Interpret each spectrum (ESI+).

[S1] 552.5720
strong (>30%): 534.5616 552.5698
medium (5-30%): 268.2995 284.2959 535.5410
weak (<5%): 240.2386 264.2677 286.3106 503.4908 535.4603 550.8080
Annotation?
Fragments: 534.5616 C36H72NO+, 268.2995 C18H38N+. Ion C36H74NO2+, likely [M+H]+ of C36H73NO2; structure open. (p = 0.98). Retention 8.0 min.
Ranked candidates for C36H73NO2 [M+H]+: N-[(2S,3R)-3-hydroxyoctadecan-2-yl]octadecanamide, CCCCCCCCCCCCCCCCCC(=O)NC(C)C(O)CCCCCCCCCCCCCCC: 0.30; N-(12-hydroxyoctadecyl)octadecanamide, CCCCCCCCCCCCCCCCCC(=O)NCCCCCCCCCCCC(O)CCCCCC: 0.04; other: 0.66

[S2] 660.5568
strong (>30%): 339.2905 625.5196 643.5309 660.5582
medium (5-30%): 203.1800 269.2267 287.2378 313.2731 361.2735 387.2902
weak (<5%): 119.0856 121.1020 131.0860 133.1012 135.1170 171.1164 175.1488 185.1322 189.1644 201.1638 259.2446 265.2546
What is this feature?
Assigned ions: 643.5309 C41H71O5+, 625.5196 C41H69O4+, 339.2905 C21H39O3+. Head-group and chain ions give diacylglycerol: DG 18:1_20:4, C41H70O5, [M+NH4]+. Retention 7.6 min.

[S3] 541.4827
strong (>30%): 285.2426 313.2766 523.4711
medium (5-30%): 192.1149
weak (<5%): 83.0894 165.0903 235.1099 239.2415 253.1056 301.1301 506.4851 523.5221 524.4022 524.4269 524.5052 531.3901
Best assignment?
Main product ions: 523.4711 C33H63O4+, 285.2426 C17H33O3+. Ion C33H65O5+, likely [M+H]+ of C33H64O5; structure open. Likely class: Glycerolipids. (p = 0.99). Retention 7.3 min.

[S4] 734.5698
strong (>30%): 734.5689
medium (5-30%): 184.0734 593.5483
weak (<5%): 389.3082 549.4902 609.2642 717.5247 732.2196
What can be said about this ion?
Fragments: 593.5483 C38H73O4+, 184.0734 C5H15NO4P+. The ion is C40H81NO8P+. (p = 1.00). Retention 7.5 min.

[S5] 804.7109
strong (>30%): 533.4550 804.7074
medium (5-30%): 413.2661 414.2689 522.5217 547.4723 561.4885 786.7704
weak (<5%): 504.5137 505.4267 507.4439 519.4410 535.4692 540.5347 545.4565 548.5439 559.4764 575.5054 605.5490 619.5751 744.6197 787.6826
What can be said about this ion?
Main product ions: 561.4885 C36H65O4+, 547.4723 C35H63O4+, 540.5347 C34H70NO3+, 533.4550 C34H61O4+, 522.5217 C34H68NO2+, 519.4410 C33H59O4+. The ion is C50H94NO6+. Likely class: Glycerolipids. (p = 1.00). Retention 9.7 min.

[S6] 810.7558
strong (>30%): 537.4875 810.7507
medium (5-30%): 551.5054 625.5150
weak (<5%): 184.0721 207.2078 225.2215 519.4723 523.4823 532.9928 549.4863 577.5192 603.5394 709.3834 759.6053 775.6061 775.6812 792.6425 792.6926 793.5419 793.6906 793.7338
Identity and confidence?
Assigned ions: 551.5054 C35H67O4+, 537.4875 C34H65O4+. [M+NH4]+ of TG 47:0, C50H96O6 (rule-based lipid annotation). Retention 9.5 min.

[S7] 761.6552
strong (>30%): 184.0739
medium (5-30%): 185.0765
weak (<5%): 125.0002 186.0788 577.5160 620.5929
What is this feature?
sphingomyelin; SM 38:0;O2; C43H89N2O6P; [M+H]+. Retention 7.0 min.

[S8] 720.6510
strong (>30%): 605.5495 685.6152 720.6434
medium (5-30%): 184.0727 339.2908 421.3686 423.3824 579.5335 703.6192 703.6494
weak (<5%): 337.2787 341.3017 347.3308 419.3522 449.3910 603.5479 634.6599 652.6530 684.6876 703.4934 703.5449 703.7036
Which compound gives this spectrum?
Head-group and chain ions give diacylglycerol: DG 18:1_24:2, C45H82O5, [M+NH4]+. Double-bond positions are not determined. Retention 9.0 min.

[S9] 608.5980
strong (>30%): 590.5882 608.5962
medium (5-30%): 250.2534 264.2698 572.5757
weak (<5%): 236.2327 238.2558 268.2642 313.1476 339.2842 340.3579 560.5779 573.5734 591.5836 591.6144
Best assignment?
Assigned ions: 590.5882 C39H76NO2+, 264.2698 C18H34N+, 250.2534 C17H32N+. Ion C39H78NO3+, likely [M+H]+ of C39H77NO3; structure open. (p = 0.99). Retention 8.2 min.

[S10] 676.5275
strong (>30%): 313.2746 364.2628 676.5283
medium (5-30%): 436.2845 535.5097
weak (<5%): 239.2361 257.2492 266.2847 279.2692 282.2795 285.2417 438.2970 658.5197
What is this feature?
Fragment formulas: 535.5097 C35H67O3+, 313.2746 C19H37O3+. Ion C37H75NO7P+, likely [M+H]+ of C37H74NO7P; structure open. (p = 0.91). Retention 7.0 min.

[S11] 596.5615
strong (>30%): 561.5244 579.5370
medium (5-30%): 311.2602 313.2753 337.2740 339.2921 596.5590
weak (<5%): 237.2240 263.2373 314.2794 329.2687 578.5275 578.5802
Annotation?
Main product ions: 579.5370 C37H71O4+, 561.5244 C37H69O3+, 313.2753 C19H37O3+. The ion is C37H74NO4+. Likely class: Glycerolipids. (p = 1.00). Retention 8.0 min.

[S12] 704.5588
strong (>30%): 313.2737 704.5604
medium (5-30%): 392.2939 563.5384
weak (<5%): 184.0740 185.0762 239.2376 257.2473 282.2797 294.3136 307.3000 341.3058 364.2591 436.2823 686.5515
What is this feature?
Main product ions: 392.2939 C20H43NO4P+, 313.2737 C19H37O3+. The ion is C39H79NO7P+. (p = 0.99). Retention 7.6 min.

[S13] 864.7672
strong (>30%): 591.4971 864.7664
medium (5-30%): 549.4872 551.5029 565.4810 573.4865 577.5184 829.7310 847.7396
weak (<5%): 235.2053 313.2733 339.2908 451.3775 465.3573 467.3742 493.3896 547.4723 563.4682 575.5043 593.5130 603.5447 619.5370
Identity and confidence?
Main product ions: 847.7396 C53H99O7+, 591.4971 C37H67O5+, 577.5184 C37H69O4+, 565.4810 C35H65O5+, 551.5029 C35H67O4+, 549.4872 C35H65O4+. The ion is C53H102NO7+. (p = 0.99). Retention 9.6 min.

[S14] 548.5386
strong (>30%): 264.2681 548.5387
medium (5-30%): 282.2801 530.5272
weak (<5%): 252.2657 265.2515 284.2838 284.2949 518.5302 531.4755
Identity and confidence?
Peaks explained: 530.5272 C36H68NO+, 264.2681 C18H34N+. The ion is C36H70NO2+. (p = 1.00). Retention 7.4 min.

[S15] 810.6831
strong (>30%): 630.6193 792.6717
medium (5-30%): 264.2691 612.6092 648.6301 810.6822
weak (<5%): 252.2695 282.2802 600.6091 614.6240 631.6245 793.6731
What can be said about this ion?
Main product ions: 792.6717 C48H90NO7+, 630.6193 C42H80NO2+, 612.6092 C42H78NO+. The ion is C48H92NO8+. (p = 1.00). Retention 7.9 min.

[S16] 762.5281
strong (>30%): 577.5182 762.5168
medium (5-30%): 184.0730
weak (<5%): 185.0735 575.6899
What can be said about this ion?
Peaks explained: 577.5182 C37H69O4+, 184.0730 C5H15NO4P+. The ion is C40H77NO10P+. Likely class: Glycerophospholipids. (p = 1.00). Retention 8.7 min.

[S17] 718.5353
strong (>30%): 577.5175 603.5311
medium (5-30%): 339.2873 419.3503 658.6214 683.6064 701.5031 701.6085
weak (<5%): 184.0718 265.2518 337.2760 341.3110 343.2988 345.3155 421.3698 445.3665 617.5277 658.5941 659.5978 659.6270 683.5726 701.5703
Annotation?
Fragments: 577.5175 C37H69O4+, 421.3698 C27H49O3+, 419.3503 C27H47O3+. Fragments are those of a phosphatidylethanolamine. Mass fits PE 34:1, C39H76NO8P, as [M+H]+. Retention 8.7 min.

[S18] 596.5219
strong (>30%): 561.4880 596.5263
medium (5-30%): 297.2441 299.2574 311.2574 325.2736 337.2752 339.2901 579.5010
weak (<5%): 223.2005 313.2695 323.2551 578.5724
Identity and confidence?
Assigned ions: 561.4880 C36H65O4+, 339.2901 C21H39O3+, 325.2736 C20H37O3+, 311.2574 C19H35O3+. Ion C36H70NO5+, likely [M+NH4]+ of C36H66O5; structure open. Likely class: Glycerolipids. (p = 1.00). Retention 7.3 min.

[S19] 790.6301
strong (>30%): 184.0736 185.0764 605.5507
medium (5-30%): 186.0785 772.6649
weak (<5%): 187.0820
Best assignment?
Assigned ions: 605.5507 C39H73O4+, 184.0736 C5H15NO4P+. PC 36:0, C44H88NO8P, [M+H]+; phosphatidylcholine by its class-specific fragments. Retention 7.6 min.

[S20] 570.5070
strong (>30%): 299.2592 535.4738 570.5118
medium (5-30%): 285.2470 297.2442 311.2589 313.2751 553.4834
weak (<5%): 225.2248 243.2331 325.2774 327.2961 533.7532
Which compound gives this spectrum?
Peaks explained: 535.4738 C34H63O4+, 313.2751 C19H37O3+, 311.2589 C19H35O3+, 299.2592 C18H35O3+. diacylglycerol; DG 31:1; C34H64O5; [M+NH4]+. Retention 7.2 min.

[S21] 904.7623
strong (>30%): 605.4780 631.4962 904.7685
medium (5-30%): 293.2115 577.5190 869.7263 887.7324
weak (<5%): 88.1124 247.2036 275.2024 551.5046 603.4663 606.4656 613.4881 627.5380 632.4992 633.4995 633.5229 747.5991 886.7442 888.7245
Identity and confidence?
Main product ions: 887.7324 C55H99O8+, 631.4962 C39H67O6+, 605.4780 C37H65O6+, 577.5190 C37H69O4+. Formula C55H98O8 ([M+NH4]+), rings plus double bonds: 7. No structure assigned. Retention 9.0 min.

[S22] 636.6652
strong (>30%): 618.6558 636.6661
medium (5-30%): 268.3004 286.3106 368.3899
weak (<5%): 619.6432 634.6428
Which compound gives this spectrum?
Fragments: 618.6558 C42H84NO+, 368.3899 C24H50NO+, 286.3106 C18H40NO+, 268.3004 C18H38N+. The ion is C42H86NO2+. (p = 1.00). Retention 9.3 min.

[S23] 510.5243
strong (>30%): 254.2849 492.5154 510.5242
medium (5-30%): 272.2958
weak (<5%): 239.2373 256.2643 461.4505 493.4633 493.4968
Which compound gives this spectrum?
Assigned ions: 493.4968 C33H65O2+, 492.5154 C33H66NO+, 272.2958 C17H38NO+, 254.2849 C17H36N+. Ion C33H68NO2+, likely [M+H]+ of C33H67NO2; structure open. (p = 0.97). Retention 7.4 min.
Ranked candidates for C33H67NO2 [M+H]+: N-[(2R)-2-hydroxyheptadecyl]hexadecanamide, CCCCCCCCCCCCCCCC(=O)NCC(O)CCCCCCCCCCCCCCC: 0.18; CCCCCCCCCCCCCCCC(=O)NC(C)C(O)CCCCCCCCCCCCCC (in silico): 0.10; other: 0.72

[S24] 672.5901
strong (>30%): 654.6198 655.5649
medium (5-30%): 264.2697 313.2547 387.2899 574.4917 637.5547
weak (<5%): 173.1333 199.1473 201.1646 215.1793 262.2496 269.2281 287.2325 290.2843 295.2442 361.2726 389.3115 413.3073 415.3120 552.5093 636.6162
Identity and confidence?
Ion C43H78NO4+, likely [M+NH4]+ of C43H74O4; structure open. Likely class: Glycerolipids. (p = 0.98). Retention 8.2 min.

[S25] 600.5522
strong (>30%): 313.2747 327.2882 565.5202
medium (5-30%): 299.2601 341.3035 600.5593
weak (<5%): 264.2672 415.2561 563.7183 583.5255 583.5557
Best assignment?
Peaks explained: 565.5202 C36H69O4+, 313.2747 C19H37O3+. Ion formula probably C36H74NO5+. Retention 8.1 min.

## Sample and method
Species: Mus musculus
Genotype: wild type
Material: macrophages
Treatment: adipocyte conditioned medium, palmitate + oleate
Method: QTOF positive mode
Dataset: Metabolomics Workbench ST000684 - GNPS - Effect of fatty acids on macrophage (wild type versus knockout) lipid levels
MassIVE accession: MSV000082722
